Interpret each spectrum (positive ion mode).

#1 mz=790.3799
69.034[6.6] = C4H5O+,
93.070[3.5],
105.070[100.0] = C8H9+,
111.044[2.7],
119.049[2.5],
121.065[36.2] = C8H9O+,
129.055[4.7] = C6H9O3+,
147.066[6.0] = C6H11O4+,
267.123[5.1] = C14H19O5+,
387.181[10.9] = C22H27O6+
Assignment: C44H56NO12+; most likely C22H26O6 as [2M+NH4]+. No structure assigned. This ion alone may not settle the call. Retention time: 7.2 min.

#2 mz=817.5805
95.085[2.1],
105.070[2.8],
107.086[2.1],
119.086[2.7],
131.086[2.0],
145.101[3.4],
147.117[2.9],
159.118[4.0] = C12H15+,
161.133[2.1],
199.149[3.7],
213.164[5.6] = C16H21+,
227.143[3.0],
227.179[2.1],
241.196[3.0],
245.153[4.5] = C16H21O2+,
261.186[2.0],
319.241[5.4],
337.253[5.6] = C24H33O+,
355.264[100.0] = C24H35O2+,
373.274[38.2] = C24H37O3+,
409.163[37.9],
410.167[2.4]
Assignment: Tentative composition C48H81O10+. Retention time: 7.2 min.
Candidates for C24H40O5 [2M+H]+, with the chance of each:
cholic acid, CC(CCC(=O)O)C1CCC2C3C(O)CC4CC(O)CCC4(C)C3CC(O)C12C, p=0.30
something else, p=0.70

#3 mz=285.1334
55.055[4.5] = C4H7+,
57.034[8.3] = C3H5O+,
61.029[7.6] = C2H5O2+,
69.034[100.0] = C4H5O+,
71.050[6.2] = C4H7O+,
81.034[4.2] = C5H5O+,
83.049[36.6] = C5H7O+,
85.029[25.1] = C4H5O2+,
87.044[9.3] = C4H7O2+,
93.070[17.1] = C7H9+,
99.044[7.5] = C5H7O2+,
103.039[9.5] = C4H7O3+,
105.070[5.9] = C8H9+,
111.044[31.4] = C6H7O2+,
121.065[54.5] = C8H9O+,
129.055[55.4] = C6H9O3+,
147.065[27.6] = C6H11O4+,
165.076[11.8] = C6H13O5+,
215.120[6.2],
224.125[30.7],
233.130[33.6],
242.136[6.4]
Assignment: C14H21O6+; most likely C14H20O6 as [M+H]+. No structure assigned. Retention time: 7.2 min.
Candidates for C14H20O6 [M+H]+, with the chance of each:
Cc1ccc(C2OCC(O)C(C(O)C(O)CO)O2)cc1, p=0.11
Cc1ccc(C2OC(CO)C(O)C(C(O)CO)O2)cc1, p=0.09
OCC(O)C1OCc2ccccc2COC1C(O)CO, p=0.06
something else, p=0.74

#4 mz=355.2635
81.070[7.3] = C6H9+,
93.070[5.2] = C7H9+,
95.086[7.6] = C7H11+,
105.070[8.6] = C8H9+,
107.086[11.0] = C8H11+,
119.086[9.2] = C9H11+,
121.101[4.9] = C9H13+,
131.086[5.4] = C10H11+,
133.101[8.6] = C10H13+,
145.101[11.4] = C11H13+,
147.117[9.5] = C11H15+,
159.117[10.9] = C12H15+,
161.133[5.9] = C12H17+,
185.133[6.1] = C14H17+,
199.148[8.1] = C15H19+,
213.164[13.8] = C16H21+,
227.179[6.4] = C17H23+,
245.154[6.7] = C16H21O2+,
259.170[4.8] = C17H23O2+ loss of C7H12,
319.242[5.1] = C24H31+ loss of 2 H2O,
337.254[6.2] = C24H33O+ loss of H2O,
355.264[100.0] = precursor
Assignment: Composition C24H35O2+; not identified further. Likely class: Steroids and steroid derivatives. Retention time: 7.2 min.

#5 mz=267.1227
55.055[3.0],
57.034[11.6] = C3H5O+,
61.029[9.4] = C2H5O2+,
69.034[42.3] = C4H5O+,
71.049[3.1],
81.034[5.5] = C5H5O+,
83.049[13.3] = C5H7O+,
85.029[12.2] = C4H5O2+,
87.044[3.4],
91.039[7.3] = C3H7O3+,
93.070[25.1] = C7H9+,
99.044[2.4],
105.070[8.6] = C8H9+,
111.044[10.4] = C6H7O2+,
121.065[100.0] = C8H9O+,
129.055[10.0] = C6H9O3+,
147.065[10.8] = C6H11O4+,
224.125[2.4],
235.127[3.1],
249.185[3.2]
Assignment: Composition C14H19O5+; not identified further. Retention time: 7.2 min.
Candidates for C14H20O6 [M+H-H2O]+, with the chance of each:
Cc1ccc(C2OC(CO)C(O)C(C(O)CO)O2)cc1, p=0.06
Cc1ccc(C2OCC(O)C(C(O)C(O)CO)O2)cc1, p=0.06
something else, p=0.88

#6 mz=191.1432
105.963[2.1],
107.049[47.4] = C7H7O+ loss of C6H12,
121.065[20.6] = C8H9O+ loss of C5H10,
135.081[100.0] = C9H11O+ loss of C4H8,
139.982[2.0],
145.101[2.1],
149.096[54.4] = C10H13O+ loss of C3H6,
167.977[2.7],
173.097[2.3],
191.143[13.1] = precursor
Assignment: Composition C13H19O+; not identified further. Retention time: 7.3 min.

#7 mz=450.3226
76.040[31.5] = C2H6NO2+,
81.070[10.5] = C6H9+,
107.086[8.6] = C8H11+,
109.101[9.4] = C8H13+,
121.101[9.6] = C9H13+,
135.117[9.1] = C10H15+,
147.117[18.5] = C11H15+,
149.132[11.3] = C11H17+,
158.082[15.5] = C7H12NO3+,
159.118[10.7],
161.133[12.1] = C12H17+,
169.026[7.5],
177.128[9.2] = C12H17O+,
199.148[13.7] = C15H19+,
201.167[8.1],
215.180[27.0] = C16H23+,
229.160[10.8] = C16H21O+,
321.258[28.6] = C24H33+,
339.270[33.4],
409.162[11.8],
414.254[11.7],
414.302[100.0] = C26H40NO3+ loss of 2 H2O
Assignment: [M+H]+ of C26H43NO5: Glycoursodeoxycholic acid, CC(CCC(=O)NCC(=O)O)C1CCC2C3C(O)CC4CC(O)CCC4(C)C3CCC12C, or an isomer much like it. Likely class: Steroids and steroid derivatives. Retention time: 7.4 min.
Candidates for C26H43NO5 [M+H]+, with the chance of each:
glycodeoxycholic acid, CC(CCC(=O)NCC(=O)O)C1CCC2C3CCC4CC(O)CCC4(C)C3CC(O)C12C, p=0.30
Glycoursodeoxycholic acid, CC(CCC(=O)NCC(=O)O)C1CCC2C3C(O)CC4CC(O)CCC4(C)C3CCC12C, p=0.11
something else, p=0.59

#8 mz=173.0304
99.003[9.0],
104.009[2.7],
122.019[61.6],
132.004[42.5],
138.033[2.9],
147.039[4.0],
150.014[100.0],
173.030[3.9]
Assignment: Unassigned. Retention time: 7.5 min.

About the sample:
Organism or sample type: Mus musculus
Mass spectrometer: Q Exactive
Study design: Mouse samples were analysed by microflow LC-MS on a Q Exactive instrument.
Preparation in this study: Microflow LC on a Q Exactive.
Sample metadata: method: microflow LC, Q Exactive
Study: 07192021 samples QE data
